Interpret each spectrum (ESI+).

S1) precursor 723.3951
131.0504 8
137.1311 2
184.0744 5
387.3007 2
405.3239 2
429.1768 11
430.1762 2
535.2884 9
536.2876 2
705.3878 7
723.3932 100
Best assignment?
Level 4: C45H52F2N2O4 | [M+H]+. tR 6.4 min.
Assigned peaks: 131.0504 C6H8FO2+; 184.0744 C12H10NO+; 430.1762 C28H24F2O2+•; 705.3878 C45H51F2N2O3+ (loss of H2O); 723.3932 C45H53F2N2O4+ (precursor)

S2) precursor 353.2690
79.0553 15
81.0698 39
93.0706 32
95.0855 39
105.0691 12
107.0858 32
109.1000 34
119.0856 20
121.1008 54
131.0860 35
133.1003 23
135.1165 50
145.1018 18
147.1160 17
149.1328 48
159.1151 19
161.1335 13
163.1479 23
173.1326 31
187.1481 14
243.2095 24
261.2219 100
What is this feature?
Likely formula C21H36O4 ([M+H]+, ion C21H37O4+). tR 6.8 min.
Assigned peaks: 81.0698 C6H9+; 93.0706 C7H9+; 95.0855 C7H11+; 105.0691 C8H9+; 107.0858 C8H11+; 109.1000 C8H13+; 119.0856 C9H11+; 121.1008 C9H13+; 131.0860 C10H11+; 133.1003 C10H13+; 135.1165 C10H15+; 145.1018 C11H13+; 147.1160 C11H15+; 149.1328 C11H17+; 163.1479 C12H19+ (loss of C9H18O4); 173.1326 C13H17+ (loss of C8H20O4); 187.1481 C14H19+ (loss of C7H18O4); 243.2095 C18H27+ (loss of C3H10O4); 261.2219 C18H29O+ (loss of C3H8O3)

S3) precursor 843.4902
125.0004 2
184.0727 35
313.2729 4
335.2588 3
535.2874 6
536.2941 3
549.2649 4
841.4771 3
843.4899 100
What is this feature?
Not annotated. tR 7.1 min.

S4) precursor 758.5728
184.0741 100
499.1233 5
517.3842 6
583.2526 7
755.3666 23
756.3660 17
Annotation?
Fragments are those of a phosphatidylcholine. Mass fits PC 34:2, C42H80NO8P, as [M+H]+. Only the total of carbons and double bonds is known. tR 7.8 min.

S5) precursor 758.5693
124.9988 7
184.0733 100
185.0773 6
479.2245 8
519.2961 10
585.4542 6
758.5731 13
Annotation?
[M+H]+ of PC 34:2, C42H80NO8P (rule-based lipid annotation). tR 8.5 min.
Assigned peaks: 124.9988 C2H6O4P+; 184.0733 C5H15NO4P+; 519.2961 C25H46NO8P+•; 758.5731 C42H81NO8P+ (precursor)

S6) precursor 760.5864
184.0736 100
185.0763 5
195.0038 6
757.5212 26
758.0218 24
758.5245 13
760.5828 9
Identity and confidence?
Lipid: PC 34:1 (C42H82NO8P, [M+H]+). tR 9.8 min.
Assigned peaks: 184.0736 C5H15NO4P+; 195.0038 C5H8O6P+; 760.5828 C42H83NO8P+ (precursor)

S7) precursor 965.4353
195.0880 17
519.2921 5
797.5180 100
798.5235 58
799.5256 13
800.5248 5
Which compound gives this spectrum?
Not annotated. tR 10.1 min.

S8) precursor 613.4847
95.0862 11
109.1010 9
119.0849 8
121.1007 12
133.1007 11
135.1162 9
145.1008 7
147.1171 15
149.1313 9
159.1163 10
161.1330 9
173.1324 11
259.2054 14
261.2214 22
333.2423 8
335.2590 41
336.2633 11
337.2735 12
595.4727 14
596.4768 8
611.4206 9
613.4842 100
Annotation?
Likely formula C39H64O5 ([M+H]+, ion C39H65O5+). tR 10.1 min.
Assigned peaks: 95.0862 C7H11+; 109.1010 C8H13+; 119.0849 C9H11+; 121.1007 C9H13+; 133.1007 C10H13+; 135.1162 C10H15+; 145.1008 C11H13+; 147.1171 C11H15+; 149.1313 C11H17+; 159.1163 C12H15+; 161.1330 C12H17+; 173.1324 C13H17+; 259.2054 C18H27O+; 261.2214 C18H29O+; 333.2423 C21H33O3+; 335.2590 C21H35O3+; 337.2735 C21H37O3+; 595.4727 C39H63O4+ (loss of H2O); 596.4768 C39H64O4+•; 613.4842 C39H65O5+ (precursor)

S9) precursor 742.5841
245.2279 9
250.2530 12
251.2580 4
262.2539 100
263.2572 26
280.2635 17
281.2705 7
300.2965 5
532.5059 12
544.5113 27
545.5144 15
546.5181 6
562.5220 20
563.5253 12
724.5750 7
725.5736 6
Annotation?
Likely formula C42H79NO9 ([M+H]+, ion C42H80NO9+). tR 10.4 min.
Assigned peaks: 250.2530 C17H32N+; 262.2539 C18H32N+; 280.2635 C18H34NO+; 532.5059 C35H66NO2+; 544.5113 C36H66NO2+ (loss of C6H14O7); 545.5144 C33H69O5+ (loss of C9H11NO4); 562.5220 C36H68NO3+ (loss of C6H12O6); 724.5750 C42H78NO8+ (loss of H2O)

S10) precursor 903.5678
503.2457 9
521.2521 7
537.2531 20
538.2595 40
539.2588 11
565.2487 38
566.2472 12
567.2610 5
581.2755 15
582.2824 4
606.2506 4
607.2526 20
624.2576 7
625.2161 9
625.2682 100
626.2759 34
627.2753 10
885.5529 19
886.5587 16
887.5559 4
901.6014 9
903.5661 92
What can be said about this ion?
Unknown. tR 11.1 min.

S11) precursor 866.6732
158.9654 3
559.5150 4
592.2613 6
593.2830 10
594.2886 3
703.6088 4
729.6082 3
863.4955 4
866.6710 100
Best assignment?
Not annotated. tR 12.1 min.

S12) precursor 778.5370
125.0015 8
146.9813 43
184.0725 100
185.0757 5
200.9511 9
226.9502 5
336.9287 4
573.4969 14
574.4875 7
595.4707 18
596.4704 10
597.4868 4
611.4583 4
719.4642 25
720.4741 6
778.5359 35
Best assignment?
Lipid PC 36:6 (C44H76NO8P, [M+H]+); chains and positions are not fixed. tR 13.1 min.
Assigned peaks: 184.0725 C5H15NO4P+; 573.4969 C34H70O4P+; 611.4583 C39H64O3P+ (loss of C5H13NO5); 719.4642 C41H68O8P+ (loss of C3H9N); 778.5359 C44H77NO8P+ (precursor)

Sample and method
Source given for the study: food metagenome
MS platform: maXis
Method: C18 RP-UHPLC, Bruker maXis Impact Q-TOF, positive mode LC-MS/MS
Extract: ethanol
Material: food and beverage
Project: Global Foodomics dataset 3500
